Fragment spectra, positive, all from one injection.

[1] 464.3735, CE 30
74.0964=100.0 [C4H12N+]  88.1120=28.1 [C5H14N+]  123.0797=11.4 [C8H11O+]  102.1273=10.5 [C6H16N+]  235.1049=9.5
Call: Ion formula C28H50NO4+; adduct and structure open. Eluted at 1172 s.

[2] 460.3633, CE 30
159.0652=100.0 [C7H11O4+]  88.1120=72.0  119.0853=47.0 [C9H11+]  383.3154=43.8 [C23H43O4+ (C2H7NO2 lost)]  102.1274=33.1  292.9854=18.7  290.3006=17.3  74.0961=17.2
Call: Ion formula C25H50NO6+; adduct and structure open. Eluted at 1174 s.

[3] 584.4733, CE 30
89.0594=100.0 [C4H9O2+]  133.0857=91.2 [C6H13O3+]  177.1122=35.4 [C8H17O4+]  88.1120=25.6  102.1281=20.5  371.2259=19.7 [C16H35O9+]  580.3101=17.1  322.2337=16.9
Call: Ion formula C30H66NO9+; adduct and structure open. Class: Organooxygen compounds. Eluted at 1182 s.

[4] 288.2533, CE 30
106.0860=100.0 [C4H12NO2+]  88.0757=31.5 [C4H10NO+]  227.2017=26.1  288.2534=18.6 [C16H34NO3+ precursor]  51.9549=7.5
Call: Lauryl diethanolamide, CCCCCCCCCCCC(=O)N(CCO)CCO or a close isomer (C16H33NO3, [M+H]+). Class: Fatty Acyls. Eluted at 1180 s.
Ranked candidates for C16H33NO3 [M+H]+: Lauryl diethanolamide, CCCCCCCCCCCC(=O)N(CCO)CCO 0.16; none of these 0.84

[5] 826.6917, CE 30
507.4396=100.0 [C32H59O4+]  95.0854=81.5 [C7H11+]  121.1009=69.6 [C9H13+]  569.4572=62.9 [C37H61O4+]  135.1170=60.5 [C10H15+]  109.1009=57.7 [C8H13+]  533.4543=55.7 [C34H61O4+]  93.0696=53.6 [C7H9+]  131.0853=45.0 [C10H11+]  119.0852=42.9 [C9H11+]
Call: Ion formula C52H92NO6+; adduct and structure open. Eluted at 1183 s.

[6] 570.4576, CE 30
133.0859=100.0 [C6H13O3+]  89.0594=94.9 [C4H9O2+]  177.1124=36.8 [C8H17O4+]  371.2287=18.0  88.1119=13.1  515.4043=11.2
Call: C29H64NO9+; most likely C29H60O9 as [M+NH4]+. No structure assigned. Class: Organooxygen compounds. Eluted at 1179 s.
Ranked candidates for C29H60O9 [M+NH4]+: CCCCCCCCCCCC(C)OCCOCCOCCOCCOCCOCCOCCOCCO 0.26; CCCCCCCCCCCCCOCCOCCOCCOCCOCCOCCOCCOCCO 0.14; CCCCCCCCCCC(CC)OCCOCCOCCOCCOCCOCCOCCOCCO (in silico) 0.04; CCCCCCC(CCCCCC)OCCOCCOCCOCCOCCOCCOCCOCCO (in silico) 0.03; none of these 0.53

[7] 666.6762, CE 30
648.6649=100.0 [C43H86NO2+ (H2O lost)]  270.2798=34.6  252.2683=27.3 [C17H34N+]  396.4192=22.2 [C26H54NO+]  88.1123=18.8 [C5H14N+]  215.2048=13.2
Call: C43H88NO3+; most likely C43H87NO3 as [M+H]+. No structure assigned. Class: Sphingolipids. Eluted at 1182 s.

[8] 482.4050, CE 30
89.0596=100.0  133.0855=71.8  283.1754=41.8 [C12H27O7+]  177.1124=21.9  88.1122=19.4  132.0205=10.2
Call: C25H56NO7+; most likely C25H52O7 as [M+NH4]+. No structure assigned. Class: Organooxygen compounds. Eluted at 1178 s.
Ranked candidates for C25H52O7 [M+NH4]+: CCCCCCCCCCCCCOCCOCCOCCOCCOCCOCCO 0.28; CCCCCCCCCCCC(C)OCCOCCOCCOCCOCCOCCO (in silico) 0.06; none of these 0.66

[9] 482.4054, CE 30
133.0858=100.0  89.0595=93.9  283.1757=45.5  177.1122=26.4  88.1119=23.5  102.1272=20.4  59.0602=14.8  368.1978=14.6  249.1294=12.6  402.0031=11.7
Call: Ion formula C25H56NO7+; adduct and structure open. Class: Organooxygen compounds. Eluted at 1171 s.

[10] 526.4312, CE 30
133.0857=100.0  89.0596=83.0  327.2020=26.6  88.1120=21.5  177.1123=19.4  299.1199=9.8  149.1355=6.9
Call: Ion formula C27H60NO8+; adduct and structure open. Class: Organooxygen compounds. Eluted at 1175 s.

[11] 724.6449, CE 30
95.0853=100.0 [C7H11+]  109.1010=99.3 [C8H13+]  303.2310=80.7 [C20H31O2+]  708.6865=75.0  81.0700=74.5 [C6H9+]  123.1167=71.1 [C9H15+]  551.4938=57.2  97.1007=55.6 [C7H13+]  121.1012=48.8 [C9H13+]  467.4011=48.7
Call: Tentative composition C44H86NO6+. Eluted at 1178 s.

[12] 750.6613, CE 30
451.3784=100.0 [C28H51O4+]  88.1120=80.0  95.0854=46.7 [C7H11+]  603.5344=32.3 [C39H71O4+]  479.4096=31.6 [C30H55O4+]  507.4413=22.6 [C32H59O4+]  575.5046=17.8  123.1168=15.2 [C9H15+]  81.0698=14.0 [C6H9+]  265.2525=13.3 [C18H33O+]
Call: Ion formula C46H88NO6+; adduct and structure open. Class: Glycerolipids. Eluted at 1178 s.

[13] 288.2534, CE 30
106.0861=100.0 [C4H12NO2+]  88.0756=46.5 [C4H10NO+]  227.2009=21.5 [C14H27O2+ (C2H7NO lost)]  288.2521=17.3 [C16H34NO3+ precursor]  98.1365=7.9  102.8727=7.8  157.2001=7.7  156.8542=7.7  99.0440=7.3 [C5H7O2+]
Call: Lauryl diethanolamide, CCCCCCCCCCCC(=O)N(CCO)CCO or a close isomer (C16H33NO3, [M+H]+). Class: Fatty Acyls. Eluted at 1174 s.
Ranked candidates for C16H33NO3 [M+H]+: Lauryl diethanolamide, CCCCCCCCCCCC(=O)N(CCO)CCO 0.16; none of these 0.84

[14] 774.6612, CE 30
517.4257=100.0 [C33H57O4+]  531.4451=77.6  109.1011=73.2 [C8H13+]  121.1015=72.0 [C9H13+]  135.1171=70.8 [C10H15+]  95.0854=66.7 [C7H11+]  505.4260=64.2  545.4576=60.9  184.0741=51.1  479.4121=43.9
Call: triacylglycerol; TG 45:4; C48H84O6; [M+NH4]+. Eluted at 1171 s.

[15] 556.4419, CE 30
133.0858=100.0 [C6H13O3+]  89.0594=89.7 [C4H9O2+]  88.1119=34.4  177.1130=24.1  371.2256=23.7  191.0070=17.4  102.1281=16.4  454.3082=14.7
Call: Ion formula C28H62NO9+; adduct and structure open. Eluted at 1178 s.

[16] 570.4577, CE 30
133.0858=100.0 [C6H13O3+]  89.0596=87.0 [C4H9O2+]  177.1121=29.4 [C8H17O4+]  371.2296=20.0  88.1117=18.8  325.7555=9.0  439.4329=8.9  342.9368=8.9  289.0859=8.2
Call: C29H64NO9+; most likely C29H60O9 as [M+NH4]+. No structure assigned. Class: Organooxygen compounds. Eluted at 1173 s.
Ranked candidates for C29H60O9 [M+NH4]+: CCCCCCCCCCCC(C)OCCOCCOCCOCCOCCOCCOCCOCCO 0.26; CCCCCCCCCCCCCOCCOCCOCCOCCOCCOCCOCCOCCO 0.14; CCCCCCCCCCC(CC)OCCOCCOCCOCCOCCOCCOCCOCCO (in silico) 0.04; CCCCCCC(CCCCCC)OCCOCCOCCOCCOCCOCCOCCOCCO (in silico) 0.03; none of these 0.53

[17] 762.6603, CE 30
519.4412=100.0 [C33H59O4+]  95.0852=50.7 [C7H11+]  505.4255=36.8 [C32H57O4+]  561.4874=31.6 [C36H65O4+]  465.3961=31.2  135.1169=29.5 [C10H15+]  121.1008=29.5 [C9H13+]  81.0697=29.1 [C6H9+]  491.4066=29.0  109.1011=27.4 [C8H13+]
Call: Ion formula C47H88NO6+; adduct and structure open. Class: Glycerolipids. Eluted at 1177 s.

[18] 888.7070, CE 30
575.5063=100.0 [C40H65NO+•]  109.1012=81.6 [C8H13+]  131.0856=76.5 [C10H11+]  119.0858=69.1 [C9H11+]  145.1016=55.4 [C11H13+]  107.0857=54.9 [C8H11+]  95.0855=52.6 [C7H11+]  117.0697=51.7 [C9H9+]  159.1169=50.7 [C12H15+]  133.1015=50.3 [C10H13+]
Call: Ion formula C57H94NO6+; adduct and structure open. Class: Glycerolipids. Eluted at 1171 s.

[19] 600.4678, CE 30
133.0858=100.0 [C6H13O3+]  89.0595=89.6 [C4H9O2+]  88.1117=44.8  177.1124=30.6 [C8H17O4+]  156.9105=17.8  433.8170=16.9  100.9645=14.9
Call: Ion formula C30H66NO10+; adduct and structure open. Eluted at 1176 s.

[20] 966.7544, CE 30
119.0850=100.0 [C9H11+]  647.5010=87.5 [C43H67O4+]  201.1646=69.6  645.4904=68.7 [C46H63NO+•]  131.0857=63.8 [C10H11+]  161.1326=60.3 [C12H17+]  121.1015=57.3 [C9H13+]  105.0700=56.6 [C8H9+]  159.1174=53.6 [C12H15+]  133.1016=47.9 [C10H13+]
Call: Ion formula C63H100NO6+; adduct and structure open. Class: Glycerolipids. Eluted at 1181 s.

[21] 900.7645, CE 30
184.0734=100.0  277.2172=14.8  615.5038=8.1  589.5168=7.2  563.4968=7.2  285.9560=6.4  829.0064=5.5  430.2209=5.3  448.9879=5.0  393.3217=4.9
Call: No annotation. Eluted at 1182 s.

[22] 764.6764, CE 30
102.1275=100.0  121.1016=5.4 [C9H13+]  95.0857=4.8 [C7H11+]  520.4443=4.5  528.4909=3.7  120.0491=3.4  314.2339=3.3  105.1013=3.1  282.0488=2.9
Call: Ion formula C47H90NO6+; adduct and structure open. Eluted at 1177 s.

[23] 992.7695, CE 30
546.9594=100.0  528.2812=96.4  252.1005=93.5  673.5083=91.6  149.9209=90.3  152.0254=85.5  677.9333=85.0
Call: Not annotated. Eluted at 1173 s.

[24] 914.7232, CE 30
201.1631=100.0 [C15H21+]  131.0856=99.8 [C10H11+]  595.4698=99.3 [C39H63O4+]  145.1015=83.3 [C11H13+]  121.1013=81.0 [C9H13+]  119.0849=80.2 [C9H11+]  311.2582=75.5 [C19H35O3+]  117.0694=71.5 [C9H9+]  133.1017=60.5 [C10H13+]  107.0858=55.4 [C8H11+]
Call: C59H96NO6+; most likely C59H92O6 as [M+NH4]+. No structure assigned. Eluted at 1174 s.

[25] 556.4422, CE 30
89.0595=100.0 [C4H9O2+]  133.0855=91.1 [C6H13O3+]  88.1121=31.9  371.2258=25.9 [C16H35O9+]  177.1130=23.2  221.1416=19.9 [C13H19NO2+•]  536.0959=18.8  183.1761=16.4  74.0962=14.4
Call: Ion formula C28H62NO9+; adduct and structure open. Class: Organooxygen compounds. Eluted at 1171 s.

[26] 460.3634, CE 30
159.0649=100.0 [C7H11O4+]  88.1120=95.6  383.3162=72.6  119.0855=60.3 [C9H11+]  102.1279=58.6  59.0604=35.3  74.0968=22.8  196.9501=22.2
Call: Ion formula C25H50NO6+; adduct and structure open. Eluted at 1180 s.

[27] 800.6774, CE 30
184.0733=100.0 [C9H12O4+•]  95.0854=77.4 [C7H11+]  507.4420=70.3 [C35H57NO+•]  557.4545=54.2 [C36H61O4+]  135.1169=53.2 [C10H15+]  571.4716=52.7 [C37H63O4+]  109.1011=51.8 [C8H13+]  503.4109=50.9  93.0701=41.4 [C7H9+]  543.4432=41.0
Call: Formula only (level 4): ion C50H90NO6+; adduct uncertain. Eluted at 1171 s.

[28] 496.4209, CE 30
133.0857=100.0  89.0597=93.6  283.1752=34.9 [C12H27O7+]  88.1124=26.4  102.1274=19.8  165.9905=15.8  188.0086=15.2
Call: Ion formula C26H58NO7+; adduct and structure open. Eluted at 1182 s.

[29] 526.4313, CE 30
133.0859=100.0  89.0595=79.7  327.2015=27.2 [C14H31O8+]  177.1123=22.9  88.1120=17.1  102.1275=9.6  362.0570=9.2  300.0304=8.7  63.9632=7.7
Call: C27H60NO8+; most likely C27H56O8 as [M+NH4]+. No structure assigned. Class: Organooxygen compounds. Eluted at 1182 s.
Ranked candidates for C27H56O8 [M+NH4]+: CCCCCCCCCCCCCOCCOCCOCCOCCOCCOCCOCCO 0.19; CCCCCCCCCCCC(C)OCCOCCOCCOCCOCCOCCOCCO (in silico) 0.10; none of these 0.71

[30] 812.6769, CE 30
197.0809=100.0 [C10H13O4+]  95.0854=52.0 [C7H11+]  109.1010=44.5 [C8H13+]  121.1011=41.5 [C9H13+]  135.1166=34.9 [C10H15+]  493.4232=34.0 [C31H57O4+]  519.4399=31.9 [C33H59O4+]  555.4391=30.1 [C36H59O4+]  131.0851=28.0 [C10H11+]  583.4739=27.2
Call: Tentative composition C51H90NO6+. Eluted at 1174 s.

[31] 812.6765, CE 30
109.1012=100.0 [C8H13+]  493.4282=99.6 [C34H55NO+•]  121.1015=97.9 [C9H13+]  135.1163=92.9 [C10H15+]  95.0854=92.7 [C7H11+]  197.0810=65.7 [C10H13O4+]  102.1279=62.7  131.0856=57.3 [C10H11+]  547.4690=56.7  133.1012=55.4 [C10H13+]
Call: Ion formula C51H90NO6+; adduct and structure open. Class: Glycerolipids. Eluted at 1180 s.

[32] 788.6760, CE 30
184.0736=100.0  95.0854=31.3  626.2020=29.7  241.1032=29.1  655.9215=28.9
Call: Not annotated. Eluted at 1173 s.

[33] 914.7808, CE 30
131.0852=100.0 [C10H11+]  595.4746=84.8  119.0854=82.9 [C9H11+]  121.1015=76.2 [C9H13+]  145.1012=74.1 [C11H13+]  117.0702=72.3 [C9H9+]  311.2593=69.3 [C22H33N+•]  201.1643=67.6 [C15H21+]  173.1330=52.8 [C13H17+]  105.0699=48.9 [C8H9+]
Call: Ion formula C57H104NO7+; adduct and structure open. Class: Glycerolipids. Eluted at 1181 s.

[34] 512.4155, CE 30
133.0857=100.0 [C6H13O3+]  89.0594=85.5 [C4H9O2+]  88.1121=52.7  327.2026=51.8  177.1124=36.0 [C8H17O4+]  283.2617=25.0  256.2645=23.5  152.0569=14.7  187.8506=14.7
Call: Ion formula C26H58NO8+; adduct and structure open. Class: Organooxygen compounds. Eluted at 1176 s.

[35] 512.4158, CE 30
133.0853=100.0 [C6H13O3+]  89.0596=91.4 [C4H9O2+]  88.1121=34.7  177.1118=30.5 [C8H17O4+]  327.2009=18.2 [C14H31O8+]  250.7302=15.1
Call: Ion formula C26H58NO8+; adduct and structure open. Class: Organooxygen compounds. Eluted at 1182 s.

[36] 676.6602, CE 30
109.1009=100.0 [C8H13+]  95.0853=96.2 [C7H11+]  97.1010=84.8 [C7H13+]  83.0854=84.1 [C6H11+]  123.1166=59.5 [C9H15+]  81.0698=54.4 [C6H9+]  111.1166=51.2 [C8H15+]  137.1322=33.9 [C10H17+]  263.2372=31.0 [C18H31O+]  361.3812=29.4
Call: C44H86NO3+; most likely C44H82O3 as [M+NH4]+. No structure assigned. Eluted at 1181 s.

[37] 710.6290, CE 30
409.3301=100.0 [C25H45O4+]  591.5341=94.4 [C38H71O4+]  425.3630=85.9 [C26H49O4+]  437.3611=52.5 [C27H49O4+]  397.3303=52.2 [C24H45O4+]  85.0647=42.3 [C5H9O+]  109.1013=37.8 [C8H13+]  95.0855=37.4 [C7H11+]  81.0698=35.8 [C6H9+]  285.2208=31.0 [C20H29O+]
Call: Ion formula C43H84NO6+; adduct and structure open. Class: Glycerolipids. Eluted at 1178 s.

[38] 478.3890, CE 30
88.1120=100.0 [C5H14N+]  102.1279=1.2  59.0604=1.1  89.1152=1.1
Call: Ion formula C29H52NO4+; adduct and structure open. Eluted at 1178 s.

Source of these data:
Acquired on: Thermo Orbitrap ID-X Tribrid
Method: positive mode lipidomics, C18
Run type: pooled QC
Run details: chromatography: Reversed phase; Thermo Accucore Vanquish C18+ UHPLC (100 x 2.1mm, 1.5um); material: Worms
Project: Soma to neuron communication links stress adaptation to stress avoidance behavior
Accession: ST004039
